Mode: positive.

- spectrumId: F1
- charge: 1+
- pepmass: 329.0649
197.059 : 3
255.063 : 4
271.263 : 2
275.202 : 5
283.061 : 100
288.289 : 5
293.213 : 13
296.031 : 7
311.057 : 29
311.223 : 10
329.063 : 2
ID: C17H13O7+; most likely C17H12O7 as [M+H]+. No structure assigned. Confidence 0.94. Retention time: 17.6 min.
Annotated peaks: 311.057 C17H11O6+; 283.061 C16H11O5+

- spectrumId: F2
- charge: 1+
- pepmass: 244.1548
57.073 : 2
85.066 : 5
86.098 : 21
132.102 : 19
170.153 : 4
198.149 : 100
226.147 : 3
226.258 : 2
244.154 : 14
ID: The ion is C12H22NO4+. Confidence 1.00. Retention time: 17.7 min.
Annotated peaks: 244.154 precursor; 198.149 C11H20NO2+; 170.153 C10H20NO+; 132.102 C6H14NO2+; 86.098 C5H12N+; 85.066 C5H9O+

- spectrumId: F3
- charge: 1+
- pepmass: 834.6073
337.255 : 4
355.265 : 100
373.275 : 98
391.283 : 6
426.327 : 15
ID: The ion is C48H84NO10+. Confidence 0.95. Retention time: 17.7 min.
Annotated peaks: 426.327 C24H44NO5+; 391.283 C24H39O4+; 373.275 C24H37O3+; 355.265 C24H35O2+

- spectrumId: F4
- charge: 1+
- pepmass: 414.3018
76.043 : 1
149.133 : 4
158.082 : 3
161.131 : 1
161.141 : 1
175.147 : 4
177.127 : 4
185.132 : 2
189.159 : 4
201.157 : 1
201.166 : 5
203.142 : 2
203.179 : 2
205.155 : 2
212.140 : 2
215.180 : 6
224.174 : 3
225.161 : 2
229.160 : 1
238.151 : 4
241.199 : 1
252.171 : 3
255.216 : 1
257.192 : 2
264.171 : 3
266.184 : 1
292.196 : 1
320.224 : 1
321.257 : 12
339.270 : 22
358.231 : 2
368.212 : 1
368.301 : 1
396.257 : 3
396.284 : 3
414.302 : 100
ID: The ion is C26H40NO3+. Confidence 0.95. Retention time: 17.9 min.
Structure candidates for C26H41NO4 [M+H-H2O]+, most likely first: 0.14 CC(CCC(=O)NCC(=O)O)C1CCC2C3CC=C4CC(O)CCC4(C)C3CCC12C; 0.86 not listed
Annotated peaks: 414.302 precursor; 339.270 C24H35O+; 321.257 C24H33+; 320.224 C19H30NO3+; 257.192 C18H25O+; 229.160 C16H21O+; 215.180 C16H23+; 203.179 C15H23+; 203.142 C14H19O+; 201.166 C15H21+; 185.132 C14H17+; 177.127 C12H17O+; 175.147 C13H19+; 158.082 C7H12NO3+; 149.133 C11H17+

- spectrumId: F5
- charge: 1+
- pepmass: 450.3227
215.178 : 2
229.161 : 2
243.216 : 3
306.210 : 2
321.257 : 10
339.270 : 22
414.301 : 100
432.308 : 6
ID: Glycoursodeoxycholic acid, CC(CCC(=O)NCC(=O)O)C1CCC2C3C(O)CC4CC(O)CCC4(C)C3CCC12C or a close isomer (C26H43NO5, [M+H]+). Confidence 0.96. Retention time: 18.2 min.
Structure candidates for C26H43NO5 [M+H]+, most likely first: 0.30 glycodeoxycholic acid, CC(CCC(=O)NCC(=O)O)C1CCC2C3CCC4CC(O)CCC4(C)C3CC(O)C12C; 0.11 Glycoursodeoxycholic acid, CC(CCC(=O)NCC(=O)O)C1CCC2C3C(O)CC4CC(O)CCC4(C)C3CCC12C; 0.59 not listed
Annotated peaks: 432.308 C26H42NO4+; 414.301 C26H40NO3+; 339.270 C24H35O+; 321.257 C24H33+

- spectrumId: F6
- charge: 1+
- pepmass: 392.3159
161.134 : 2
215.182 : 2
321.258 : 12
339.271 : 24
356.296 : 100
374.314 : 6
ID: C24H42NO3+; most likely C24H41NO3 as [M+H]+. No structure assigned. Confidence 0.95. Retention time: 18.3 min.
Structure candidates for C24H41NO3 [M+H]+, most likely first: 0.48 CC(CCC(N)=O)C1CCC2C3CCC4CC(O)CCC4(C)C3CC(O)C12C; 0.08 CC(CCC(N)=O)C1CCC2C3C(O)CC4CC(O)CCC4(C)C3CCC12C; 0.44 not listed
Annotated peaks: 356.296 C24H38NO+; 339.271 C24H35O+; 321.258 C24H33+

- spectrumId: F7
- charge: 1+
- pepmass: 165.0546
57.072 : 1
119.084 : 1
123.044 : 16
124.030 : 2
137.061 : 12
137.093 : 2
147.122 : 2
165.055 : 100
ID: The ion is C9H9O3+. Confidence 1.00. Retention time: 18.3 min.
Annotated peaks: 165.055 precursor; 137.061 C8H9O2+; 123.044 C7H7O2+

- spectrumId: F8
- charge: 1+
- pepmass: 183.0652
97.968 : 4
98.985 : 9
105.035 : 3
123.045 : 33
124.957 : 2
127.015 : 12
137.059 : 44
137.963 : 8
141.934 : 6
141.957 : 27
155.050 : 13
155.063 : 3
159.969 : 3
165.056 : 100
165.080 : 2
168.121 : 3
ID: C9H11O4+; most likely C9H10O4 as [M+H]+. No structure assigned. Confidence 0.97. Retention time: 18.3 min.
Structure candidates for C9H10O4 [M+H]+, most likely first: 0.15 Dihydrocaffeic acid, O=C(O)CCc1ccc(O)c(O)c1; 0.05 COc1ccc(CC(=O)O)cc1O; 0.04 4-Hydroxyphenyllactic acid, CC(O)(C(=O)O)c1ccc(O)cc1; 0.76 not listed
Annotated peaks: 165.056 C9H9O3+; 137.059 C8H9O2+; 123.045 C7H7O2+

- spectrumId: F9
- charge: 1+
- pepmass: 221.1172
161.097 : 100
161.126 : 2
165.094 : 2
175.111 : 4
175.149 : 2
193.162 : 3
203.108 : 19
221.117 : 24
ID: The ion is C13H17O3+. Confidence 1.00. Retention time: 18.4 min.
Annotated peaks: 221.117 precursor; 203.108 C13H15O2+; 175.111 C12H15O+; 161.097 C11H13O+

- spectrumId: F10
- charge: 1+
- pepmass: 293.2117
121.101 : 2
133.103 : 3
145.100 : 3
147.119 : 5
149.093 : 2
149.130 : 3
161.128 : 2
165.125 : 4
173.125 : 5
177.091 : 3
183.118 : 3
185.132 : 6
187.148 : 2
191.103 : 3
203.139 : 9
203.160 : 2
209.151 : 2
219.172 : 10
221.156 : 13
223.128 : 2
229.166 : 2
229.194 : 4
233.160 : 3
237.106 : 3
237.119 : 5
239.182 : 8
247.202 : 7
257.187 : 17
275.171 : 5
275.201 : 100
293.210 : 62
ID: C18H29O3+; most likely C18H28O3 as [M+H]+. No structure assigned. Confidence 0.93. Retention time: 18.4 min.
Structure candidates for C18H28O3 [M+H]+, most likely first: 0.14 8-[3-oxo-2-[(E)-pent-2-enyl]cyclopenten-1-yl]octanoic acid, CCC=CCC1=C(CCCCCCCC(=O)O)CCC1=O; 0.86 not listed
Annotated peaks: 293.210 precursor; 275.201 C18H27O2+; 239.182 C18H23+; 229.194 C17H25+; 221.156 C14H21O2+; 147.119 C11H15+

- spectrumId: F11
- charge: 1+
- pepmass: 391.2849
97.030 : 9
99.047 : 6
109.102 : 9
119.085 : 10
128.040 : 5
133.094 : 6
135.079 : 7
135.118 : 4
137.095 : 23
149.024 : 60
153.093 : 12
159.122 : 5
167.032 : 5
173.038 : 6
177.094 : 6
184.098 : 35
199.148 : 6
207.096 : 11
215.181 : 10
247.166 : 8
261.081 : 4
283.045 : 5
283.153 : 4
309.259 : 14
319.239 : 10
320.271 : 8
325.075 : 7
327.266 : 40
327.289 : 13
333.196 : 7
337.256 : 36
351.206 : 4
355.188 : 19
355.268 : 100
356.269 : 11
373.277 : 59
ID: The ion is C24H39O4+. Likely class: Steroids and steroid derivatives. Confidence 1.00. Retention time: 18.5 min.
Annotated peaks: 373.277 C24H37O3+; 355.268 C24H35O2+; 337.256 C24H33O+; 327.266 C23H35O+; 309.259 C23H33+; 215.181 C16H23+; 199.148 C15H19+; 153.093 C9H13O2+; 149.024 C8H5O3+; 137.095 C9H13O+; 135.118 C10H15+; 119.085 C9H11+; 109.102 C8H13+; 97.030 C5H5O2+

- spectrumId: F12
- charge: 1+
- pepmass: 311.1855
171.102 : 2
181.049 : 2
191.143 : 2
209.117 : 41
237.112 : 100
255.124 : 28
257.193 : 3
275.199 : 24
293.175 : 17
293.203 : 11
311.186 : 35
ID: C17H27O5+; most likely C17H26O5 as [M+H]+. No structure assigned. Confidence 0.80. Retention time: 18.6 min.
Annotated peaks: 311.186 precursor; 293.175 C17H25O4+; 255.124 C13H19O5+; 237.112 C13H17O4+; 209.117 C12H17O3+

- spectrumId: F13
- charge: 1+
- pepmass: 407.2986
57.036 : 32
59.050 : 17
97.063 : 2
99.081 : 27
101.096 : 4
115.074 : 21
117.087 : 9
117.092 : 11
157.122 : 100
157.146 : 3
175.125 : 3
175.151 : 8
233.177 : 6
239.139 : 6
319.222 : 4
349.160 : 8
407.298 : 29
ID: C21H43O7+; most likely C21H42O7 as [M+H]+. No structure assigned. Confidence 0.92. Retention time: 18.6 min.
Structure candidates, most likely first: 0.45 C=CCOCC(C)OCC(C)OCC(C)OCC(C)OCC(C)OCC(C)O as [M+H]+; 0.15 PPG (7), CC(O)COC(C)COC(C)COC(C)COC(C)COC(C)COC(C)CO as [M+H-H2O]+; 0.04 C=CCOC(C)COC(C)COC(C)COC(C)COC(C)COC(C)CO as [M+H]+ (in silico); 0.36 not listed
Annotated peaks: 407.298 precursor; 233.177 C12H25O4+; 157.122 C9H17O2+; 117.092 C6H13O2+; 101.096 C6H13O+; 99.081 C6H11O+; 59.050 C3H7O+

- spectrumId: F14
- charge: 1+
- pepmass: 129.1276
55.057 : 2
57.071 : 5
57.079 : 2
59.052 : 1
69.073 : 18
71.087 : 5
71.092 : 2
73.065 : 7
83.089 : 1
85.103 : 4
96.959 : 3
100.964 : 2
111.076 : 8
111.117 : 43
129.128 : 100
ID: The ion is C8H17O+. Confidence 1.00. Retention time: 18.6 min.
Annotated peaks: 129.128 precursor; 111.117 C8H15+; 85.103 C6H13+; 73.065 C4H9O+; 71.087 C5H11+; 57.071 C4H9+

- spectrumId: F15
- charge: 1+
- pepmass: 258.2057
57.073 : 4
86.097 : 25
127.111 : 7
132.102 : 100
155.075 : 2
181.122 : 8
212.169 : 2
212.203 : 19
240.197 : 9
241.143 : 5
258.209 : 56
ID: C14H28NO3+; most likely C14H27NO3 as [M+H]+. No structure assigned. Confidence 0.96. Retention time: 18.8 min.
Structure candidates for C14H27NO3 [M+H]+, most likely first: 0.14 Leu-C8:0, CCCCCCCC(=O)NC(CC(C)C)C(=O)O; 0.06 3-methyl-2-(octanoylamino)pentanoic acid, CCCCCCCC(=O)NC(C(=O)O)C(C)CC (in silico); 0.80 not listed
Annotated peaks: 258.209 precursor; 240.197 C14H26NO2+; 212.203 C13H26NO+; 181.122 C11H17O2+; 132.102 C6H14NO2+; 127.111 C8H15O+; 86.097 C5H12N+

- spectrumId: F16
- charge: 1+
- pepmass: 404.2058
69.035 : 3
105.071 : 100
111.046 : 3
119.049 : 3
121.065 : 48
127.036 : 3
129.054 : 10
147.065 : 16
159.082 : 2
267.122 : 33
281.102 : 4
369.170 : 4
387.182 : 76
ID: C22H30NO6+; most likely C22H26O6 as [M+NH4]+. No structure assigned. Confidence 0.99. Retention time: 18.8 min.
Structure candidates for C22H26O6 [M+NH4]+, most likely first: 0.47 Cc1ccc(C2OC3COC(c4ccc(C)cc4)OC3C(C(O)CO)O2)cc1; 0.06 Cc1cccc(C2OC3COC(c4cccc(C)c4)OC3C(C(O)CO)O2)c1; 0.05 Cc1ccccc1C1OC2COC(c3ccccc3C)OC2C(C(O)CO)O1; 0.04 Cc1ccc(C2OCC(C3OC(c4ccc(C)cc4)OC3C(O)CO)O2)cc1; 0.38 not listed
Annotated peaks: 387.182 C22H27O6+; 267.122 C14H19O5+; 147.065 C6H11O4+; 129.054 C6H9O3+; 121.065 C8H9O+; 105.071 C8H9+

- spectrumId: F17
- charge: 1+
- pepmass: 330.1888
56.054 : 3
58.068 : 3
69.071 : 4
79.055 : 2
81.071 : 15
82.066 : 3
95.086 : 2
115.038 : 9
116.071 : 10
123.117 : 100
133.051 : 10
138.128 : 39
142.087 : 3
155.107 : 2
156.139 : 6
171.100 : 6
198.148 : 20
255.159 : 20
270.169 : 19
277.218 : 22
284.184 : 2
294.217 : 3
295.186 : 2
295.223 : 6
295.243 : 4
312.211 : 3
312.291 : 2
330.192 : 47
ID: C16H28NO6+; most likely C16H27NO6 as [M+H]+. No structure assigned. Confidence 0.97. Retention time: 18.9 min.
Annotated peaks: 330.192 precursor; 270.169 C14H24NO4+; 255.159 C14H23O4+; 198.148 C11H20NO2+; 156.139 C9H18NO+; 138.128 C9H16N+; 133.051 C5H9O4+; 123.117 C9H15+; 116.071 C5H10NO2+; 115.038 C5H7O3+; 81.071 C6H9+; 69.071 C5H9+

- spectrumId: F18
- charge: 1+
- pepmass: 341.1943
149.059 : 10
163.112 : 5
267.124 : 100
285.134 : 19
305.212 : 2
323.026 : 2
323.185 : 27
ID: C18H29O6+; most likely C18H28O6 as [M+H]+. No structure assigned. Confidence 0.96. Retention time: 19.0 min.
Structure candidates for C18H28O6 [M+H]+, most likely first: 0.21 CC(C)(C)c1cc(CCC(=O)OCC(CO)(CO)CO)ccc1O (in silico); 0.79 not listed
Annotated peaks: 323.185 C18H27O5+; 285.134 C14H21O6+; 267.124 C14H19O5+; 163.112 C11H15O+; 149.059 C9H9O2+

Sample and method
Instrument: TripleTOF 5600
Run type: pooled QC
Method: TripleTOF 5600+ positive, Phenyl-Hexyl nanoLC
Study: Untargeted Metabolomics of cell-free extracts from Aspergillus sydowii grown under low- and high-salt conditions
